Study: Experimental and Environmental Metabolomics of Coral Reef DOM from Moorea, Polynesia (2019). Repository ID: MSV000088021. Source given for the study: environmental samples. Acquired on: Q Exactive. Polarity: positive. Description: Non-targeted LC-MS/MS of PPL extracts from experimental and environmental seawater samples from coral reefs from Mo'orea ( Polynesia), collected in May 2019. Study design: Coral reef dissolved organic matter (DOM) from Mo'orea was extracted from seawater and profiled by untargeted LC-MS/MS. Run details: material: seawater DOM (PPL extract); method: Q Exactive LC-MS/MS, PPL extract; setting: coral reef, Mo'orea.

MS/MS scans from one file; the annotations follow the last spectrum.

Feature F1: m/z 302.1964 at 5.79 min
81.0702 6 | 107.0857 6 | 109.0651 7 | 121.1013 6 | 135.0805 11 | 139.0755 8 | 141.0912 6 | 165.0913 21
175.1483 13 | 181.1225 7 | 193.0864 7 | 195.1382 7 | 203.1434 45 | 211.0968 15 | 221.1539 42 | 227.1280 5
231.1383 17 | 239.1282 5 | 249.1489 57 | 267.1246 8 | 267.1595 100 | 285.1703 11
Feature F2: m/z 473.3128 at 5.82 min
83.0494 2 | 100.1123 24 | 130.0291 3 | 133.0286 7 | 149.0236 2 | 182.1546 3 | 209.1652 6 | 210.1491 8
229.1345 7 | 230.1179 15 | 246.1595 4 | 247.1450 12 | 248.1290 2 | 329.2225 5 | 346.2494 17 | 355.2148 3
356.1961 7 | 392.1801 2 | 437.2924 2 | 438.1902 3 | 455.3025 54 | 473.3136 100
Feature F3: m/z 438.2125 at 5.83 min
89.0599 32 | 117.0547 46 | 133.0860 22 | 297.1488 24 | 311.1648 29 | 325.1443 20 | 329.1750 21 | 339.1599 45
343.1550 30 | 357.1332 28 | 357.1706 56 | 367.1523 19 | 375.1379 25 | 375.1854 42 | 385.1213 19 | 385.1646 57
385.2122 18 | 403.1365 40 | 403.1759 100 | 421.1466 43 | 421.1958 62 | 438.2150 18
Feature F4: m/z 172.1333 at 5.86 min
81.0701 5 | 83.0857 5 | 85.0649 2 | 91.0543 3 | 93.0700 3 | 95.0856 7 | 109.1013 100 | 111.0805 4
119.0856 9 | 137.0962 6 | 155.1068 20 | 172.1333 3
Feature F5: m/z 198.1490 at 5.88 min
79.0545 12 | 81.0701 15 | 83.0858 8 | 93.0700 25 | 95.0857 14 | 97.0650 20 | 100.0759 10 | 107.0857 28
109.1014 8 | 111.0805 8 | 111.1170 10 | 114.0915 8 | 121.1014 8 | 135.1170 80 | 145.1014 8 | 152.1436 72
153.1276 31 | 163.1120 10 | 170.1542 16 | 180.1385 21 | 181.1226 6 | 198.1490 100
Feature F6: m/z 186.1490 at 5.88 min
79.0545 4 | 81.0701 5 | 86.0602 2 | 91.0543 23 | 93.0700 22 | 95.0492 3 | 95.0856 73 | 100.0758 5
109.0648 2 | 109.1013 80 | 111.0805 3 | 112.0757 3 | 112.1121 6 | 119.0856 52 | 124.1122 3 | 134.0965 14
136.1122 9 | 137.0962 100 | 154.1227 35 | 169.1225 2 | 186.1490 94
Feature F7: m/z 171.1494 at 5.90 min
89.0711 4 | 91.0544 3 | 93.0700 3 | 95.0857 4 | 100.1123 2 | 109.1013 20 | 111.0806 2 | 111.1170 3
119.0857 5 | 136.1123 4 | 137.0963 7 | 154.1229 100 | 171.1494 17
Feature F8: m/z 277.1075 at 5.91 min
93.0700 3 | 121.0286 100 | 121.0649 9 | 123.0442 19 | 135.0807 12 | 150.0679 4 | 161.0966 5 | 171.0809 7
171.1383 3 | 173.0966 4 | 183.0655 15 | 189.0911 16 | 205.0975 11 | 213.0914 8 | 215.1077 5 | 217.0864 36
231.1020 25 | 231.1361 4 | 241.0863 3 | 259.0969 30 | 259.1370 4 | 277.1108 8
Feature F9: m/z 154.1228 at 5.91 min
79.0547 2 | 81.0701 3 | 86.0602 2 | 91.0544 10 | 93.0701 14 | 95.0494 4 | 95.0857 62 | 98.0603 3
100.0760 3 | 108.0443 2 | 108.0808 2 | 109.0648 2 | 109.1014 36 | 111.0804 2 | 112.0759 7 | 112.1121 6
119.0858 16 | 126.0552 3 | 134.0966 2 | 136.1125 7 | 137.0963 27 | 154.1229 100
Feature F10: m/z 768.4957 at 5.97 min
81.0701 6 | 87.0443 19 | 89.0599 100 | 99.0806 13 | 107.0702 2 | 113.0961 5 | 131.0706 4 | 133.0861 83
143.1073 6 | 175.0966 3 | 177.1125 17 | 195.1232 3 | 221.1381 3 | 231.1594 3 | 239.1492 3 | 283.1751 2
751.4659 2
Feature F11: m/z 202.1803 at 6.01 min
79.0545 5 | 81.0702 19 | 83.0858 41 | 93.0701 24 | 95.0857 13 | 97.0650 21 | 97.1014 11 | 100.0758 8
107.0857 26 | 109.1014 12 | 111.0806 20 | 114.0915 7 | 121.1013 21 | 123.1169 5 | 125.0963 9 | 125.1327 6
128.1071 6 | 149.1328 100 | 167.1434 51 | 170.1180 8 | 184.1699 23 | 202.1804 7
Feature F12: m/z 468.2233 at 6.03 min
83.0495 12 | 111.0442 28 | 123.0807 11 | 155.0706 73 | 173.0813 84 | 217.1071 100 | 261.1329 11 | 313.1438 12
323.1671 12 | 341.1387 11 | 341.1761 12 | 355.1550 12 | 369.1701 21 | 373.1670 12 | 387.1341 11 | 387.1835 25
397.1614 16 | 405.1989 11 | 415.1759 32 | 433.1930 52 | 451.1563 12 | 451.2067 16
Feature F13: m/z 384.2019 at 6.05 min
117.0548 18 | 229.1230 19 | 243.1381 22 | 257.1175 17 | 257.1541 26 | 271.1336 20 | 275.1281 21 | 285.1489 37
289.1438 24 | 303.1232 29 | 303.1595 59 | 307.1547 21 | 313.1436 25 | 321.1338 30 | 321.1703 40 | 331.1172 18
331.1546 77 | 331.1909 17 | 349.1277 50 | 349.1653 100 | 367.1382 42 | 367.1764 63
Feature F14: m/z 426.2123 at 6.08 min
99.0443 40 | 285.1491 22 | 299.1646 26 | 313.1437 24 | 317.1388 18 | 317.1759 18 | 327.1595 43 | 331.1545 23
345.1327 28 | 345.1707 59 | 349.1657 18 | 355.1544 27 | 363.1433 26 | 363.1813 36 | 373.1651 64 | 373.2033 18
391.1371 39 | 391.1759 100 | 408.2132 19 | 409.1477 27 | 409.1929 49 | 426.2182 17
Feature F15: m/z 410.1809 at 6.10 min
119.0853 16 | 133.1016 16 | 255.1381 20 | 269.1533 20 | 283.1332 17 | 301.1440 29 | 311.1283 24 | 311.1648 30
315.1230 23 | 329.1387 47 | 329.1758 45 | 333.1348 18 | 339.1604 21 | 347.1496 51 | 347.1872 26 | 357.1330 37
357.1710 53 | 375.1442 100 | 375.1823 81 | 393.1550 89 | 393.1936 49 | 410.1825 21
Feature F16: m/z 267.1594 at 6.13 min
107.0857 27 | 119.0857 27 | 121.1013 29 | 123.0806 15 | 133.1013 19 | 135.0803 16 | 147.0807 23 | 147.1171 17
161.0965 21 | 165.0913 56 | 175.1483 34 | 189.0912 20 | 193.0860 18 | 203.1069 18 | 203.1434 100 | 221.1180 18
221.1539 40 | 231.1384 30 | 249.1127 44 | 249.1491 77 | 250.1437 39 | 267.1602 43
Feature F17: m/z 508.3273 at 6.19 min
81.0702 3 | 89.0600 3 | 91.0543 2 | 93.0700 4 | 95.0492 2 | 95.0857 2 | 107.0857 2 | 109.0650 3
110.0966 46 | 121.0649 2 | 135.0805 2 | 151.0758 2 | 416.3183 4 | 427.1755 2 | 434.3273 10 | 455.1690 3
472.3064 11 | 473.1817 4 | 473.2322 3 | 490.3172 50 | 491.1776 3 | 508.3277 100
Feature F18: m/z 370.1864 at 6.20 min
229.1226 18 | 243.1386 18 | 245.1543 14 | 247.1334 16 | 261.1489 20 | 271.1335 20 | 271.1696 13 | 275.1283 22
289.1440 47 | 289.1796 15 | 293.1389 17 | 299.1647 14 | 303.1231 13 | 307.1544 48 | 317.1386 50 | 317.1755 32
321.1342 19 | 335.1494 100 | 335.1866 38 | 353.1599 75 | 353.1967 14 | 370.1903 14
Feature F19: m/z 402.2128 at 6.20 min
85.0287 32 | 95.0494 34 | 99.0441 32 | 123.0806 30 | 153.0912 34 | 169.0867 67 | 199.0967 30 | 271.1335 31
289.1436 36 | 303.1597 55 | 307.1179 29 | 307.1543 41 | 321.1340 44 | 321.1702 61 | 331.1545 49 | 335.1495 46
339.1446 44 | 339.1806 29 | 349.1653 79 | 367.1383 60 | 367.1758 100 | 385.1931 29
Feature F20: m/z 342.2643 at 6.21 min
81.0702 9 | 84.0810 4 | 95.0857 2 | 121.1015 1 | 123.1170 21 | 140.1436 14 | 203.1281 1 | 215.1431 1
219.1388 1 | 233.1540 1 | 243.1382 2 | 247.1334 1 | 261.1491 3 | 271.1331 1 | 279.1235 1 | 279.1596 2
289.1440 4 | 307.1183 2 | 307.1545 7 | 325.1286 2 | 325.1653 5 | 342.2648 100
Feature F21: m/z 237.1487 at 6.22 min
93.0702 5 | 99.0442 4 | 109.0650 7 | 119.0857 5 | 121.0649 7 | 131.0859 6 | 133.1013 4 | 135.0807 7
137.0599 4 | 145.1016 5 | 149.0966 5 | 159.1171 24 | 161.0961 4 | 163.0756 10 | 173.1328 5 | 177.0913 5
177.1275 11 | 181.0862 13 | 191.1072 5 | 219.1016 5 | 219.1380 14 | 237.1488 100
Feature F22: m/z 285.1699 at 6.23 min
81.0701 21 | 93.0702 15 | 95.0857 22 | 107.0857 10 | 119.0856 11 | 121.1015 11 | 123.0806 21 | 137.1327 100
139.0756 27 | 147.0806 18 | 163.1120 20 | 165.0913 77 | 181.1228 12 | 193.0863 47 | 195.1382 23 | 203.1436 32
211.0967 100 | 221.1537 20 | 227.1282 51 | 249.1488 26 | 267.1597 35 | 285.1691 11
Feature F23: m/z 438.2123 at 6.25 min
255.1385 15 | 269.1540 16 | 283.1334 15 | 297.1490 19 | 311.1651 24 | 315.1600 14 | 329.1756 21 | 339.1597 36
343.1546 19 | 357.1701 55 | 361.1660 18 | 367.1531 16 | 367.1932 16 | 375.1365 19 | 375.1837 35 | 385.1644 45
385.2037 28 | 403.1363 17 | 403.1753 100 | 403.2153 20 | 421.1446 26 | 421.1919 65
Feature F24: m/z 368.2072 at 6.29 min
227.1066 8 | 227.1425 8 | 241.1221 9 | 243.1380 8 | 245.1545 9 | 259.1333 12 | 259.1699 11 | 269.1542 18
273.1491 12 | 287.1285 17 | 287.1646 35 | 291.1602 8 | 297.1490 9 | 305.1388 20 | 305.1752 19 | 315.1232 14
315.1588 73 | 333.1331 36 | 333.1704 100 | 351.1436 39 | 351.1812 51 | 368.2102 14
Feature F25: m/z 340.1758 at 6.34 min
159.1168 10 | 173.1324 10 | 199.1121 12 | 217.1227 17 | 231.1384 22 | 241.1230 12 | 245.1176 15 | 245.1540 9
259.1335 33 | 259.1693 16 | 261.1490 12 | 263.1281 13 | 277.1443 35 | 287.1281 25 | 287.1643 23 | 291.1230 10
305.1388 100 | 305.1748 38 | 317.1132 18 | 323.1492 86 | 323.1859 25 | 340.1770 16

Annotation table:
F1 (302.1964): Likely formula C15H24O5 ([M+NH4]+, ion C15H28NO5+).
Assigned peaks: 285.1703 C15H25O5+; 267.1595 C15H23O4+; 249.1489 C15H21O3+; 239.1282 C13H19O4+; 231.1383 C15H19O2+; 227.1280 C12H19O4+; 221.1539 C14H21O2+; 203.1434 C14H19O+; 195.1382 C12H19O2+; 181.1225 C11H17O2+; 175.1483 C13H19+; 165.0913 C10H13O2+; 141.0912 C8H13O2+; 139.0755 C8H11O2+; 135.0805 C9H11O+; 121.1013 C9H13+; 109.0651 C7H9O+; 107.0857 C8H11+; 81.0702 C6H9+
F2 (473.3128): Likely formula C26H40N4O4 ([M+H]+, ion C26H41N4O4+).
Assigned peaks: 473.3136 C26H41N4O4+ precursor; 455.3025 C26H39N4O3+; 437.2924 C26H37N4O2+; 346.2494 C20H32N3O2+; 329.2225 C20H29N2O2+; 248.1290 C14H18NO3+; 247.1450 C14H19N2O2+; 246.1595 C14H20N3O+; 230.1179 C14H16NO2+; 229.1345 C14H17N2O+; 210.1491 C12H20NO2+; 209.1652 C12H21N2O+; 182.1546 C11H20NO+; 133.0286 C8H5O2+; 100.1123 C6H14N+
F3 (438.2125): Likely formula C22H28O8 ([M+NH4]+, ion C22H32NO8+).
Assigned peaks: 438.2150 C22H32NO8+ precursor; 403.1759 C22H27O7+; 385.1646 C22H25O6+; 357.1706 C21H25O5+; 357.1332 C20H21O6+; 343.1550 C20H23O5+; 339.1599 C21H23O4+; 329.1750 C20H25O4+; 325.1443 C20H21O4+; 311.1648 C20H23O3+; 297.1488 C19H21O3+; 133.0860 C6H13O3+; 117.0547 C5H9O3+; 89.0599 C4H9O2+
F4 (172.1333): Likely formula C9H14O2 ([M+NH4]+, ion C9H18NO2+).
Assigned peaks: 172.1333 C9H18NO2+ precursor; 155.1068 C9H15O2+; 137.0962 C9H13O+; 119.0856 C9H11+; 111.0805 C7H11O+; 109.1013 C8H13+; 95.0856 C7H11+; 83.0857 C6H11+; 81.0701 C6H9+
F5 (198.1490): Ion formula C11H20NO2+; adduct and structure open.
Assigned peaks: 198.1490 C11H20NO2+ precursor; 181.1226 C11H17O2+; 180.1385 C11H18NO+; 170.1542 C10H20NO+; 163.1120 C11H15O+; 153.1276 C10H17O+; 152.1436 C10H18N+; 145.1014 C11H13+; 135.1170 C10H15+; 121.1014 C9H13+; 114.0915 C6H12NO+; 111.1170 C8H15+; 111.0805 C7H11O+; 109.1014 C8H13+; 107.0857 C8H11+; 100.0759 C5H10NO+; 97.0650 C6H9O+; 95.0857 C7H11+; 93.0700 C7H9+; 83.0858 C6H11+; 81.0701 C6H9+; 79.0545 C6H7+
F6 (186.1490): Ion formula C10H20NO2+; adduct and structure open.
Assigned peaks: 186.1490 C10H20NO2+ precursor; 154.1227 C9H16NO+; 137.0962 C9H13O+; 136.1122 C9H14N+; 134.0965 C9H12N+; 119.0856 C9H11+; 112.1121 C7H14N+; 109.1013 C8H13+; 100.0758 C5H10NO+; 95.0856 C7H11+; 93.0700 C7H9+; 91.0543 C7H7+; 81.0701 C6H9+
F7 (171.1494): Likely formula C9H18N2O ([M+H]+, ion C9H19N2O+).
Assigned peaks: 171.1494 C9H19N2O+ precursor; 154.1229 C9H16NO+; 109.1013 C8H13+
Candidates for C9H18N2O [M+H]+, with the chance of each: 2-[1-(aminomethyl)cyclohexyl]acetamide, NCC1(CC(N)=O)CCCCC1 (18%); 7-(3-aminopropyl)azepan-2-one, NCCCC1CCCCC(=O)N1 (3%); none of these (79%)
F8 (277.1075): Likely formula C15H16O5 ([M+H]+, ion C15H17O5+).
Assigned peaks: 259.0969 C15H15O4+; 231.1020 C14H15O3+; 217.0864 C13H13O3+; 215.1077 C14H15O2+; 213.0914 C14H13O2+; 189.0911 C12H13O2+; 183.0655 C9H11O4+; 171.0809 C12H11O+; 161.0966 C11H13O+; 135.0807 C9H11O+; 123.0442 C7H7O2+; 121.0649 C8H9O+; 121.0286 C7H5O2+
F9 (154.1228): Ion formula C9H16NO+; adduct and structure open.
Assigned peaks: 154.1229 C9H16NO+ precursor; 137.0963 C9H13O+; 136.1125 C9H14N+; 119.0858 C9H11+; 112.1121 C7H14N+; 112.0759 C6H10NO+; 109.1014 C8H13+; 100.0760 C5H10NO+; 98.0603 C5H8NO+; 95.0857 C7H11+; 95.0494 C6H7O+; 93.0701 C7H9+; 91.0544 C7H7+; 81.0701 C6H9+
F10 (768.4957): Likely formula C34H70O17 ([M+NH4]+, ion C34H74NO17+). Likely class: Organooxygen compounds.
Assigned peaks: 177.1125 C8H17O4+; 143.1073 C8H15O2+; 133.0861 C6H13O3+; 113.0961 C7H13O+; 99.0806 C6H11O+; 89.0599 C4H9O2+; 87.0443 C4H7O2+; 81.0701 C6H9+
Candidates for C34H70O17 [M+NH4]+, with the chance of each: CCC(CO)(COCCOCCOCCOCCOCCOCCOCCO)COCCOCCOCCOCCOCCOCCOCCO (in silico) (7%); CCC(COCCOCCOCCOCCO)(COCCOCCOCCOCCOCCO)COCCOCCOCCOCCOCCO (in silico) (4%); none of these (89%)
F11 (202.1803): Ion formula C11H24NO2+; adduct and structure open.
Assigned peaks: 202.1804 C11H24NO2+ precursor; 184.1699 C11H22NO+; 167.1434 C11H19O+; 149.1328 C11H17+; 128.1071 C7H14NO+; 125.1327 C9H17+; 125.0963 C8H13O+; 123.1169 C9H15+; 121.1013 C9H13+; 114.0915 C6H12NO+; 111.0806 C7H11O+; 109.1014 C8H13+; 107.0857 C8H11+; 100.0758 C5H10NO+; 97.1014 C7H13+; 97.0650 C6H9O+; 95.0857 C7H11+; 93.0701 C7H9+; 83.0858 C6H11+; 81.0702 C6H9+; 79.0545 C6H7+
F12 (468.2233): Likely formula C23H30O9 ([M+NH4]+, ion C23H34NO9+).
Assigned peaks: 415.1759 C23H27O7+; 405.1989 C18H31NO9+•; 369.1701 C22H25O5+; 355.1550 C21H23O5+; 341.1761 C21H25O4+; 341.1387 C20H21O5+; 261.1329 C12H21O6+; 217.1071 C10H17O5+; 173.0813 C8H13O4+; 155.0706 C8H11O3+; 123.0807 C8H11O+; 111.0442 C6H7O2+; 83.0495 C5H7O+
F13 (384.2019): Likely formula C19H26O7 ([M+NH4]+, ion C19H30NO7+).
Assigned peaks: 367.1764 C19H27O7+; 349.1653 C19H25O6+; 331.1546 C19H23O5+; 321.1703 C18H25O5+; 321.1338 C17H21O6+; 313.1436 C19H21O4+; 307.1547 C17H23O5+; 303.1595 C18H23O4+; 303.1232 C17H19O5+; 289.1438 C17H21O4+; 285.1489 C18H21O3+; 275.1281 C16H19O4+; 271.1336 C17H19O3+; 257.1541 C17H21O2+; 257.1175 C16H17O3+; 243.1381 C16H19O2+; 117.0548 C5H9O3+
F14 (426.2123): Likely formula C21H28O8 ([M+NH4]+, ion C21H32NO8+).
Assigned peaks: 391.1759 C21H27O7+; 373.1651 C21H25O6+; 363.1813 C20H27O6+; 363.1433 C19H23O7+; 355.1544 C21H23O5+; 349.1657 C19H25O6+; 345.1707 C20H25O5+; 331.1545 C19H23O5+; 327.1595 C20H23O4+; 317.1759 C19H25O4+; 317.1388 C18H21O5+; 313.1437 C19H21O4+; 299.1646 C19H23O3+; 285.1491 C18H21O3+; 99.0443 C5H7O2+
F15 (410.1809): Likely formula C20H24O8 ([M+NH4]+, ion C20H28NO8+).
Assigned peaks: 410.1825 C20H28NO8+ precursor; 393.1550 C20H25O8+; 375.1442 C20H23O7+; 357.1330 C20H21O6+; 347.1496 C19H23O6+; 329.1387 C19H21O5+; 315.1230 C18H19O5+; 311.1283 C19H19O4+; 301.1440 C18H21O4+; 283.1332 C18H19O3+; 269.1533 C18H21O2+; 255.1381 C17H19O2+; 133.1016 C10H13+; 119.0853 C9H11+
F16 (267.1594): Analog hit: parthenolide | C=C1C(=O)OC2C1CCC(C)=CCCC1(C)OC21 | [M+H]+ | delta +18.0106 | +H2O. 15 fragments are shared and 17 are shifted. Ion formula C15H23O4+. The scaffold is a hypothesis.
Assigned peaks: 267.1602 C15H23O4+ precursor; 249.1491 C15H21O3+; 231.1384 C15H19O2+; 221.1539 C14H21O2+; 221.1180 C13H17O3+; 203.1434 C14H19O+; 203.1069 C13H15O2+; 193.0860 C11H13O3+; 189.0912 C12H13O2+; 175.1483 C13H19+; 165.0913 C10H13O2+; 161.0965 C11H13O+; 147.1171 C11H15+; 147.0807 C10H11O+; 135.0803 C9H11O+; 133.1013 C10H13+; 123.0806 C8H11O+; 121.1013 C9H13+; 119.0857 C9H11+; 107.0857 C8H11+
F17 (508.3273): Ion formula C28H46NO7+; adduct and structure open.
Assigned peaks: 508.3277 C28H46NO7+ precursor; 490.3172 C28H44NO6+; 472.3064 C28H42NO5+; 434.3273 C26H44NO4+; 151.0758 C9H11O2+; 135.0805 C9H11O+; 121.0649 C8H9O+; 110.0966 C7H12N+; 109.0650 C7H9O+; 107.0857 C8H11+; 95.0857 C7H11+; 95.0492 C6H7O+; 93.0700 C7H9+; 91.0543 C7H7+; 81.0702 C6H9+
F18 (370.1864): Likely formula C18H24O7 ([M+NH4]+, ion C18H28NO7+).
Assigned peaks: 370.1903 C18H28NO7+ precursor; 353.1599 C18H25O7+; 335.1494 C18H23O6+; 321.1342 C17H21O6+; 317.1386 C18H21O5+; 307.1544 C17H23O5+; 303.1231 C17H19O5+; 293.1389 C16H21O5+; 289.1440 C17H21O4+; 275.1283 C16H19O4+; 271.1335 C17H19O3+; 261.1489 C16H21O3+; 247.1334 C15H19O3+; 245.1543 C16H21O2+; 243.1386 C16H19O2+; 229.1226 C15H17O2+
F19 (402.2128): Likely formula C19H28O8 ([M+NH4]+, ion C19H32NO8+).
Assigned peaks: 367.1758 C19H27O7+; 349.1653 C19H25O6+; 339.1806 C18H27O6+; 339.1446 C17H23O7+; 335.1495 C18H23O6+; 331.1545 C19H23O5+; 321.1702 C18H25O5+; 321.1340 C17H21O6+; 307.1543 C17H23O5+; 307.1179 C16H19O6+; 303.1597 C18H23O4+; 289.1436 C17H21O4+; 271.1335 C17H19O3+; 199.0967 C10H15O4+; 169.0867 C9H13O3+; 153.0912 C9H13O2+; 123.0806 C8H11O+; 99.0441 C5H7O2+; 95.0494 C6H7O+; 85.0287 C4H5O2+
F20 (342.2643): Ion formula C19H36NO4+; adduct and structure open. Likely class: Fatty Acyls.
Assigned peaks: 342.2648 C19H36NO4+ precursor; 203.1281 C10H19O4+; 140.1436 C9H18N+; 123.1170 C9H15+; 121.1015 C9H13+; 95.0857 C7H11+; 84.0810 C5H10N+; 81.0702 C6H9+
F21 (237.1487): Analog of parthenolide (C=C1C(=O)OC2C1CCC(C)=CCCC1(C)OC21); mass difference -12.0000, -C. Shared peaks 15, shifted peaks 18. That gives C14H20O3 ([M+H]+). The link is tentative.
Assigned peaks: 237.1488 C14H21O3+ precursor; 219.1380 C14H19O2+; 191.1072 C12H15O2+; 177.1275 C12H17O+; 177.0913 C11H13O2+; 173.1328 C13H17+; 163.0756 C10H11O2+; 161.0961 C11H13O+; 159.1171 C12H15+; 149.0966 C10H13O+; 145.1016 C11H13+; 137.0599 C8H9O2+; 135.0807 C9H11O+; 133.1013 C10H13+; 131.0859 C10H11+; 121.0649 C8H9O+; 119.0857 C9H11+; 109.0650 C7H9O+; 93.0702 C7H9+
F22 (285.1699): Likely formula C15H24O5 ([M+H]+, ion C15H25O5+).
Assigned peaks: 285.1691 C15H25O5+ precursor; 267.1597 C15H23O4+; 249.1488 C15H21O3+; 227.1282 C12H19O4+; 221.1537 C14H21O2+; 211.0967 C11H15O4+; 203.1436 C14H19O+; 195.1382 C12H19O2+; 181.1228 C11H17O2+; 165.0913 C10H13O2+; 163.1120 C11H15O+; 147.0806 C10H11O+; 139.0756 C8H11O2+; 137.1327 C10H17+; 123.0806 C8H11O+; 121.1015 C9H13+; 119.0856 C9H11+; 107.0857 C8H11+; 95.0857 C7H11+; 93.0702 C7H9+; 81.0701 C6H9+
F23 (438.2123): Likely formula C22H28O8 ([M+NH4]+, ion C22H32NO8+).
Assigned peaks: 403.1753 C22H27O7+; 385.1644 C22H25O6+; 361.1660 C20H25O6+; 357.1701 C21H25O5+; 343.1546 C20H23O5+; 339.1597 C21H23O4+; 329.1756 C20H25O4+; 315.1600 C19H23O4+; 311.1651 C20H23O3+; 297.1490 C19H21O3+; 269.1540 C18H21O2+; 255.1385 C17H19O2+
F24 (368.2072): Likely formula C19H26O6 ([M+NH4]+, ion C19H30NO6+).
Assigned peaks: 368.2102 C19H30NO6+ precursor; 351.1812 C19H27O6+; 333.1704 C19H25O5+; 315.1588 C19H23O4+; 305.1752 C18H25O4+; 305.1388 C17H21O5+; 297.1490 C19H21O3+; 291.1602 C17H23O4+; 287.1646 C18H23O3+; 287.1285 C17H19O4+; 273.1491 C17H21O3+; 269.1542 C18H21O2+; 259.1699 C17H23O2+; 259.1333 C16H19O3+; 245.1545 C16H21O2+; 243.1380 C16H19O2+; 241.1221 C16H17O2+; 227.1425 C16H19O+
F25 (340.1758): Likely formula C17H22O6 ([M+NH4]+, ion C17H26NO6+).
Assigned peaks: 340.1770 C17H26NO6+ precursor; 323.1492 C17H23O6+; 305.1388 C17H21O5+; 291.1230 C16H19O5+; 287.1281 C17H19O4+; 277.1443 C16H21O4+; 263.1281 C15H19O4+; 261.1490 C16H21O3+; 259.1335 C16H19O3+; 245.1540 C16H21O2+; 245.1176 C15H17O3+; 241.1230 C16H17O2+; 231.1384 C15H19O2+; 217.1227 C14H17O2+; 199.1121 C14H15O+; 173.1324 C13H17+; 159.1168 C12H15+
